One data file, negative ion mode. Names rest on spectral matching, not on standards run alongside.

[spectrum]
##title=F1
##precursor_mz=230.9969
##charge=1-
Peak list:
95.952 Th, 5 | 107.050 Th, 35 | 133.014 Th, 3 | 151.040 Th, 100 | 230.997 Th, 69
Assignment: Likely formula C8H8O6S ([M-H]-, ion C8H7O6S-). RT = 620 s CE 40.
Structure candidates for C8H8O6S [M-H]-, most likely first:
  2-[4-(sulfooxy)phenyl]acetic acid, O=C(O)Cc1ccc(OS(=O)(=O)O)cc1 (35%)
  3-Hydroxyphenylaceitic acid sulfate, O=C(O)Cc1cccc(OS(=O)(=O)O)c1 (4%)
  something else (61%)

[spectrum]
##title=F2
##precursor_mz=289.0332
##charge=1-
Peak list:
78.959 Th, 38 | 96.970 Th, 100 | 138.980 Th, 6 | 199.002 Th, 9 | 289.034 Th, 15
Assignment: Likely formula C7H15O10P ([M-H]-, ion C7H14O10P-). Likely class: Organooxygen compounds. RT = 621 s CE 40.
Structure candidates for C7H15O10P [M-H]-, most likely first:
  O=CC(O)C(O)C(O)C(O)C(O)COP(=O)(O)O (11%)
  O=P(O)(O)OCC1OC(O)(CO)C(O)C(O)C1O (6%)
  something else (83%)

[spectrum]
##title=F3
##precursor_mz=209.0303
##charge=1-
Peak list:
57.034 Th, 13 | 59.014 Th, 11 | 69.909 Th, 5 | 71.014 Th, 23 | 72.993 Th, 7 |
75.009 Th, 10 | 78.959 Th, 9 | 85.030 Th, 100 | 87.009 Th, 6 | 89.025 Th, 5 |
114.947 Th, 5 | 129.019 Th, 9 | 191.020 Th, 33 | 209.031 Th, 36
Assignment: Mucic acid, C6H10O8, [M-H]-, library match (level 2). SMILES O=C(O)C(O)C(O)C(O)C(O)C(=O)O. (Organooxygen compounds). RT = 640 s CE 40.

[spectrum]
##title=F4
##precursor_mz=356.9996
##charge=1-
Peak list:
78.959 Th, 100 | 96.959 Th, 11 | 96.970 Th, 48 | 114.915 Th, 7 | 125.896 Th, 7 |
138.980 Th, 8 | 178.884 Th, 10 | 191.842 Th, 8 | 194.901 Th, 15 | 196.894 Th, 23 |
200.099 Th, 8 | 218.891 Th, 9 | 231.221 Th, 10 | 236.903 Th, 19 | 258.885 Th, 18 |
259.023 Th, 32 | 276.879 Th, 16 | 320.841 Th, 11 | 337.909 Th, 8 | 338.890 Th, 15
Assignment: The ion is C6H15O13P2-. RT = 643 s CE 40.

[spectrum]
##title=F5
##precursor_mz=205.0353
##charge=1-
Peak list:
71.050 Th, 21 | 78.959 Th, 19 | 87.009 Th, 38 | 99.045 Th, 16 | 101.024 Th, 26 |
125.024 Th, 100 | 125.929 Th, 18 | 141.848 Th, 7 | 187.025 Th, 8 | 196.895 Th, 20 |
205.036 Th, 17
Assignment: [M-H]- of C7H10O7. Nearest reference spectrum 2-methylcitrate, CC(C(=O)O)C(O)(CC(=O)O)C(=O)O; the fit is partial, so an isomer is as likely. RT = 649 s CE 40.

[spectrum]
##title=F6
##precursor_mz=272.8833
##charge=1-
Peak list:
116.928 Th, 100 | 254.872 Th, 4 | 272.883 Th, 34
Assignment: Unassigned. RT = 651 s CE 40.

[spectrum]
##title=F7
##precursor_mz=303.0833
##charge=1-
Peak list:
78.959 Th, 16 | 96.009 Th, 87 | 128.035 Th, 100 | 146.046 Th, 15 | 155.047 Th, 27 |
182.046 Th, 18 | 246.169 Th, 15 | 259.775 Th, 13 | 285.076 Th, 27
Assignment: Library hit: spaglumic acid; C11H16N2O8; [M-H]-; CC(=O)NC(CC(=O)O)C(=O)NC(CCC(=O)O)C(=O)O. RT = 652 s CE 40.

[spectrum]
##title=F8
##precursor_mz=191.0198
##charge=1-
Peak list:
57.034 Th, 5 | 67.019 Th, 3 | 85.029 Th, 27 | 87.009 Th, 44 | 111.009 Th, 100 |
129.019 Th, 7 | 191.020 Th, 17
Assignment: Putatively Citric acid (C6H8O7, [M-H]-): O=C(O)CC(O)(CC(=O)O)C(=O)O. Belongs to Carboxylic acids and derivatives. RT = 665 s CE 40.

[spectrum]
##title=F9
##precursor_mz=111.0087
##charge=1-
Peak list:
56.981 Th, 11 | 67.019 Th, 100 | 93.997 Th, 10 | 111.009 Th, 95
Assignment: Likely formula C5H4O3 ([M-H]-, ion C5H3O3-). RT = 668 s CE 40.
Structure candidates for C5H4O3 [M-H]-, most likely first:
  3-Furoic acid, O=C(O)c1ccoc1 (37%)
  2-Furoic acid, O=C(O)c1ccco1 (7%)
  Itaconic anhydride, C=C1CC(=O)OC1=O (4%)
  something else (52%)

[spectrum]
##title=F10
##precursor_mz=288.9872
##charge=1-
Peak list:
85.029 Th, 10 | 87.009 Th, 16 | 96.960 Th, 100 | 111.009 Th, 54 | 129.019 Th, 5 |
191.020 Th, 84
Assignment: The ion is C6H9O11S-. RT = 677 s CE 40.

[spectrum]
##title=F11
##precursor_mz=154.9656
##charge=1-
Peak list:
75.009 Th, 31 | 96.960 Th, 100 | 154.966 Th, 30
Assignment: Likely formula C2H4O6S ([M-H]-, ion C2H3O6S-). RT = 689 s CE 40.
Structure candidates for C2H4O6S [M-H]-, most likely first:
  2-(sulfooxy)acetic acid, O=C(O)COS(=O)(=O)O (11%)
  sulfo ethaneperoxoate, CC(=O)OOS(=O)(=O)O (3%)
  something else (86%)

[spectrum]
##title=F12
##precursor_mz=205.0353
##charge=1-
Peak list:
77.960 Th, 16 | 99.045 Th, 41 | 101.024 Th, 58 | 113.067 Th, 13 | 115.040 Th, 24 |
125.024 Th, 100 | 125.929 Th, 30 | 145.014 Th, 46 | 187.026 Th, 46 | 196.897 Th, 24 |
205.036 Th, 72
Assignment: The ion is C7H9O7-. Likely class: Carboxylic acids and derivatives. RT = 690 s CE 40.

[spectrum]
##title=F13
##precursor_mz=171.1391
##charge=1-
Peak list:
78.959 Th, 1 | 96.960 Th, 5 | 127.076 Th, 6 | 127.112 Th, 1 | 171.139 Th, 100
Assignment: Likely formula C10H20O2 ([M-H]-, ion C10H19O2-). RT = 692 s CE 40.

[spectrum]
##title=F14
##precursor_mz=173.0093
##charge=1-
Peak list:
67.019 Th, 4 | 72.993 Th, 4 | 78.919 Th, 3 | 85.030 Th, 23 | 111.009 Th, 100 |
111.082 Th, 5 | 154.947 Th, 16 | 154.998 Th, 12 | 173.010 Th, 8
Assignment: Likely formula C6H6O6 ([M-H]-, ion C6H5O6-). RT = 699 s CE 40.
Structure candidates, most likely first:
  Aconitic acid, O=C(O)C=C(CC(=O)O)C(=O)O as [M-H]- (30%)
  Citric acid, O=C(O)CC(O)(CC(=O)O)C(=O)O as [M-H-H2O]- (6%)
  4-hydroxy-2,6-dioxooxane-4-carboxylic acid, O=C1CC(O)(C(=O)O)CC(=O)O1 as [M-H]- (in silico) (4%)
  3,4-dihydroxyhexa-2,4-dienedioic acid, O=C(O)C=C(O)C(O)=CC(=O)O as [M-H]- (4%)
  5-oxooxolane-2,3-dicarboxylic acid, O=C1CC(C(=O)O)C(C(=O)O)O1 as [M-H]- (4%)
  something else (52%)

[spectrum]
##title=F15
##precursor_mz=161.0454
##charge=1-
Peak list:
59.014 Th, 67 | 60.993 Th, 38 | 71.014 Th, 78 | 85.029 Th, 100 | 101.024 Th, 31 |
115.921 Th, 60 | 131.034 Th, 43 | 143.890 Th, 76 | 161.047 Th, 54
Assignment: The ion is C6H9O5-. RT = 706 s CE 40.

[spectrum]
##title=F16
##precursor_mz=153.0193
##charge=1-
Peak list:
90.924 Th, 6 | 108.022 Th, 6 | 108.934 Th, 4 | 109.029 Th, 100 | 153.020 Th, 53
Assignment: Likely formula C7H6O4 ([M-H]-, ion C7H5O4-). RT = 708 s CE 40.
Structure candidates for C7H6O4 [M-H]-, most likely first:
  2,5-dihydroxybenzoic acid, O=C(O)c1cc(O)ccc1O (16%)
  4-hydroxy-6-oxocyclohexa-2,4-diene-1-carboxylic acid, O=C(O)C1C=CC(O)=CC1=O (14%)
  2,3-Dihydroxybenzoic acid, O=C(O)c1cccc(O)c1O (4%)
  something else (66%)

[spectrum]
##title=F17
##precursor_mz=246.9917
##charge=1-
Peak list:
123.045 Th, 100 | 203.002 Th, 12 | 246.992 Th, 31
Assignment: Likely formula C8H8O7S ([M-H]-, ion C8H7O7S-). Likely class: Organic sulfuric acids and derivatives. RT = 710 s CE 40.
Structure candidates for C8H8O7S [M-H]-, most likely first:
  2-[4-hydroxy-3-(sulfooxy)phenyl]acetic acid, O=C(O)Cc1ccc(O)c(OS(=O)(=O)O)c1 (12%)
  Sulfonyloxydihydroxyphenylacetic acid, O=C(O)Cc1ccc(OS(=O)(=O)O)c(O)c1 (9%)
  something else (79%)

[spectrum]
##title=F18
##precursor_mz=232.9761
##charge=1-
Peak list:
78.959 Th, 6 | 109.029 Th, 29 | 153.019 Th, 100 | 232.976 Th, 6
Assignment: Likely formula C7H6O7S ([M-H]-, ion C7H5O7S-). Likely class: Organic sulfuric acids and derivatives. RT = 712 s CE 40.

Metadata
Acquired on: Thermo Q Exactive HF-X Orbitrap
Run type: pooled QC
Method: negative ion data-dependent MS/MS
Sample: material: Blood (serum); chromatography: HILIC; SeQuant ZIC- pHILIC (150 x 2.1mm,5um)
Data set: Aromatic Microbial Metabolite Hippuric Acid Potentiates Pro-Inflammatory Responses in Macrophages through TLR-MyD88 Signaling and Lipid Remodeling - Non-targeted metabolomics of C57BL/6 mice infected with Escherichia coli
